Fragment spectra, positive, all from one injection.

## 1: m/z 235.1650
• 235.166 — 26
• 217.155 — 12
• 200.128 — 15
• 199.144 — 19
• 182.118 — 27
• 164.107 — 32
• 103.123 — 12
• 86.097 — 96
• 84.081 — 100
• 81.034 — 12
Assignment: Ion C10H23N2O4+, likely [M+H]+ of C10H22N2O4; structure open. Likely class: Organooxygen compounds. Eluted at 0.2 min.
Fragment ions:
- 81.034: C5H5O+
- 84.081: C5H10N+
- 86.097: C5H12N+
- 103.123: C5H15N2+
- 164.107: C10H14NO+ (loss of H9NO3)
- 182.118: C10H16NO2+ (loss of 2 H2O + NH3)
- 199.144: C10H19N2O2+ (loss of 2 H2O)
- 200.128: C10H18NO3+ (loss of H2O + NH3)
- 217.155: C10H21N2O3+ (loss of H2O)
- 235.166: precursor
Candidates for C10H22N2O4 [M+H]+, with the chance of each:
- 39% 1-(5-aminopentylamino)-3,4,5-trihydroxypentan-2-one, NCCCCCNCC(=O)C(O)C(O)CO
- 3% NCCCCCNCC1OC(O)C(O)C1O (in silico)
- 58% other

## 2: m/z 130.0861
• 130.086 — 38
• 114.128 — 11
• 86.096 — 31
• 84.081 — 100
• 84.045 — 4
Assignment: The ion is C6H12NO2+. Likely class: Carboxylic acids and derivatives. Eluted at 0.2 min.
Fragment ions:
- 84.045: C4H6NO+ (loss of C2H6O)
- 84.081: C5H10N+ (loss of CH2O2)
- 86.096: C5H12N+ (loss of CO2)
- 130.086: precursor

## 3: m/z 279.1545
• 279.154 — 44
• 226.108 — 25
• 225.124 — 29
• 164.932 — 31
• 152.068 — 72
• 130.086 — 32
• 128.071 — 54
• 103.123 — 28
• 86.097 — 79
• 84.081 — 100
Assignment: Ion C11H23N2O6+, likely [M+H]+ of C11H22N2O6; structure open. Eluted at 0.2 min.
Fragment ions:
- 84.081: C5H10N+
- 86.097: C5H12N+
- 103.123: C5H15N2+
- 128.071: C6H10NO2+
- 130.086: C6H12NO2+
- 225.124: C11H17N2O3+ (loss of 3 H2O)
- 226.108: C11H16NO4+ (loss of 2 H2O + NH3)
- 279.154: precursor
Candidates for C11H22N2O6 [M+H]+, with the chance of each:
- 13% NCCCCCNC(=O)C1OC(O)C(O)C(O)C1O (in silico)
- 8% NCCCCCNC1OC(C(=O)O)C(O)C(O)C1O (in silico)
- 79% other

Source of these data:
Species: Homo sapiens
MS platform: Q Exactive
Preparation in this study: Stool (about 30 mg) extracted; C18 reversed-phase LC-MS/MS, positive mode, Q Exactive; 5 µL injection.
Sample: clinical group: inflammatory bowel disease; material: feces; method: C18 reversed-phase, positive mode, Q Exactive
Data set: SEED - Hyperbaric
